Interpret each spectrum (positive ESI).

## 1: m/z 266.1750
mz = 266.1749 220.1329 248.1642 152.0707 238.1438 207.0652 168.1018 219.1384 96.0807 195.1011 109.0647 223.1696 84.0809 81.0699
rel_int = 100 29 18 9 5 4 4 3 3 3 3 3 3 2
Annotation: Composition C15H24NO3+; not identified further. Estimated probability 0.99. tR 3.5 min.
Fragment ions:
- 81.0699 C6H9+
- 84.0809 C5H10N+
- 96.0807 C6H10N+
- 109.0647 C7H9O+
- 152.0707 C8H10NO2+
- 168.1018 C9H14NO2+
- 195.1011 C11H15O3+
- 219.1384 C14H19O2+
- 220.1329 C13H18NO2+
- 223.1696 C14H23O2+
- 238.1438 C13H20NO3+
- 248.1642 C15H22NO2+
- 266.1749 C15H24NO3+ (precursor)

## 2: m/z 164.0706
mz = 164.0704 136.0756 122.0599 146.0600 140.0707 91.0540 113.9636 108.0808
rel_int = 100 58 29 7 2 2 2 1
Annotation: Composition C9H10NO2+; not identified further. Estimated probability 1.00. tR 3.7 min.
Fragment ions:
- 122.0599 C7H8NO+
- 136.0756 C8H10NO+
- 146.0600 C9H8NO+
- 164.0704 C9H10NO2+ (precursor)

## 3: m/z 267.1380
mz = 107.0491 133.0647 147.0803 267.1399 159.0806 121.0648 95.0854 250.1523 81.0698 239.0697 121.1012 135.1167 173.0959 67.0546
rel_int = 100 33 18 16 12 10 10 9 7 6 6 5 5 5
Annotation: Composition C18H19O2+; not identified further. Estimated probability 1.00. tR 3.7 min.
Fragment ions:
- 67.0546 C5H7+
- 81.0698 C6H9+
- 95.0854 C7H11+
- 107.0491 C7H7O+
- 121.0648 C8H9O+
- 133.0647 C9H9O+
- 135.1167 C10H15+
- 147.0803 C10H11O+
- 159.0806 C11H11O+
- 173.0959 C12H13O+
- 267.1399 C18H19O2+ (precursor)

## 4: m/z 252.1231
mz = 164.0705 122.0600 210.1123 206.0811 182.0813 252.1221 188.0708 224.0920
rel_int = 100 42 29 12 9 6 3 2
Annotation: Composition C13H18NO4+; not identified further. Likely class: Benzene and substituted derivatives. Estimated probability 1.00. tR 3.7 min.
Fragment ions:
- 122.0600 C7H8NO+
- 164.0705 C9H10NO2+
- 182.0813 C9H12NO3+
- 206.0811 C11H12NO3+
- 210.1123 C11H16NO3+
- 252.1221 C13H18NO4+ (precursor)

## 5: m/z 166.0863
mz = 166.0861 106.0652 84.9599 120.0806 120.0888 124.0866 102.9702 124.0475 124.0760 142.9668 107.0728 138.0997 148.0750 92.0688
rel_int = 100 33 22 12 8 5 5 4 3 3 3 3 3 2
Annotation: Ion C9H12NO2+, likely [M+H]+ of C9H11NO2; structure open. Estimated probability 0.90. tR 3.5 min.
Chance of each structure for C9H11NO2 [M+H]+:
- 3-(4-Aminophenyl)propionic acid, Nc1ccc(CCC(=O)O)cc1 (24%)
- 3-(3-aminophenyl)propanoic acid, Nc1cccc(CCC(=O)O)c1 (3%)
- something else (73%)
Fragment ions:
- 106.0652 C7H8N+
- 120.0806 C8H10N+
- 124.0760 C7H10NO+
- 148.0750 C9H10NO+
- 166.0861 C9H12NO2+ (precursor)

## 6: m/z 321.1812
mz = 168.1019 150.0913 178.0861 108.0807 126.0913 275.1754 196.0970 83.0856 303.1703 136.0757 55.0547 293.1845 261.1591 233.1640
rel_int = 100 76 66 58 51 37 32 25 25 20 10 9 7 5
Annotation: Ion C17H25N2O4+, likely [M+H]+ of C17H24N2O4; structure open. Estimated probability 0.91. tR 3.7 min.
Fragment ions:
- 55.0547 C4H7+
- 83.0856 C6H11+
- 108.0807 C7H10N+
- 126.0913 C7H12NO+
- 136.0757 C8H10NO+
- 150.0913 C9H12NO+
- 168.1019 C9H14NO2+
- 178.0861 C10H12NO2+
- 196.0970 C10H14NO3+
- 233.1640 C14H21N2O+
- 261.1591 C15H21N2O2+
- 275.1754 C16H23N2O2+
- 303.1703 C17H23N2O3+

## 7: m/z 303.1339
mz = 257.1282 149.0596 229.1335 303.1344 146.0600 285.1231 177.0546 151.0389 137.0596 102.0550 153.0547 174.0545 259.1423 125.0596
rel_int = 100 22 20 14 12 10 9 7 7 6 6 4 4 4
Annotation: Composition C16H19N2O4+; not identified further. Estimated probability 0.93. tR 3.6 min.
Fragment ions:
- 102.0550 C4H8NO2+
- 137.0596 C8H9O2+
- 146.0600 C9H8NO+
- 149.0596 C9H9O2+
- 151.0389 C8H7O3+
- 153.0547 C8H9O3+
- 174.0545 C10H8NO2+
- 177.0546 C10H9O3+
- 229.1335 C14H17N2O+
- 257.1282 C15H17N2O2+
- 285.1231 C16H17N2O3+
- 303.1344 C16H19N2O4+ (precursor)

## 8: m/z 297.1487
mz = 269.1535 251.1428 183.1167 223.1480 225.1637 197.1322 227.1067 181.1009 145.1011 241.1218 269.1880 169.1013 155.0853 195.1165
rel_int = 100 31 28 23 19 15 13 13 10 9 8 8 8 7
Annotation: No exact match. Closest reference: 11-Methyl-6-methylidene-16-oxo-15-oxapentacyclo[9.3.2.15,8.01,10.02,8]heptadecane-9-carboxylic acid, C=C1CC23CC1CCC2C12CCCC(C)(C(=O)O1)C2C3C(=O)O ([M+H-H2O]+ 299.1642), shifted by -2.0157 (-H2). That gives C19H21O3+. The scaffold is a hypothesis. tR 3.8 min.
Fragment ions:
- 145.1011 C11H13+
- 155.0853 C12H11+
- 169.1013 C13H13+
- 181.1009 C14H13+
- 183.1167 C14H15+
- 195.1165 C15H15+
- 197.1322 C15H17+
- 223.1480 C17H19+
- 225.1637 C17H21+
- 227.1067 C15H15O2+
- 241.1218 C16H17O2+
- 251.1428 C18H19O+
- 269.1535 C18H21O2+

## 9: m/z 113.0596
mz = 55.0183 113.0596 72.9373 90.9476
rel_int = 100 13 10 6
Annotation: Composition C6H9O2+; not identified further. Estimated probability 1.00. tR 3.7 min.
Fragment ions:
- 55.0183 C3H3O+
- 113.0596 C6H9O2+ (precursor)

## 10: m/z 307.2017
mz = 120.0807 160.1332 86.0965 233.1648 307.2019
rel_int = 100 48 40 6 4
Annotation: Ion C17H27N2O3+, likely [M+H]+ of C17H26N2O3; structure open. Likely class: Carboxylic acids and derivatives. Estimated probability 0.99. tR 3.8 min.
Chance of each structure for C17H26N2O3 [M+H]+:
- CCOC(=O)C(CC(C)C)NC(=O)C(N)Cc1ccccc1 (in silico) (20%)
- something else (80%)
Fragment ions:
- 86.0965 C5H12N+
- 120.0807 C8H10N+
- 160.1332 C8H18NO2+
- 233.1648 C14H21N2O+
- 307.2019 C17H27N2O3+ (precursor)

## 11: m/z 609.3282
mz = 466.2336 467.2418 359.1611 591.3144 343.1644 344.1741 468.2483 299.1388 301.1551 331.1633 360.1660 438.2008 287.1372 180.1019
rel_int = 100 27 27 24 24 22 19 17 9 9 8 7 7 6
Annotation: Ion C33H45N4O7+, likely [M+H]+ of C33H44N4O7; structure open. Likely class: Tetrapyrroles and derivatives. Estimated probability 0.99. tR 3.6 min.
Fragment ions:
- 180.1019 C10H14NO2+
- 299.1388 C17H19N2O3+
- 301.1551 C17H21N2O3+
- 343.1644 C19H23N2O4+
- 438.2008 C24H28N3O5+
- 466.2336 C26H32N3O5+
- 467.2418 C28H35O6+
- 468.2483 C26H34N3O5+

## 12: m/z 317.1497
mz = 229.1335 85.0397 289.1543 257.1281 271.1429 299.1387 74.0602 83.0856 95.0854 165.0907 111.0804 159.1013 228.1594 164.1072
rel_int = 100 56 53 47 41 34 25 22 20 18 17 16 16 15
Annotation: Ion C17H21N2O4+, likely [M+H]+ of C17H20N2O4; structure open. Estimated probability 0.82. tR 3.7 min.
Fragment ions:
- 74.0602 C3H8NO+
- 83.0856 C6H11+
- 85.0397 C3H5N2O+
- 95.0854 C7H11+
- 111.0804 C7H11O+
- 159.1013 C8H15O3+
- 164.1072 C10H14NO+
- 165.0907 C10H13O2+
- 229.1335 C14H17N2O+
- 257.1281 C15H17N2O2+
- 289.1543 C16H21N2O3+
- 299.1387 C17H19N2O3+

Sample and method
Source given for the study: environmental samples
Mass spectrometer: Q Exactive
Run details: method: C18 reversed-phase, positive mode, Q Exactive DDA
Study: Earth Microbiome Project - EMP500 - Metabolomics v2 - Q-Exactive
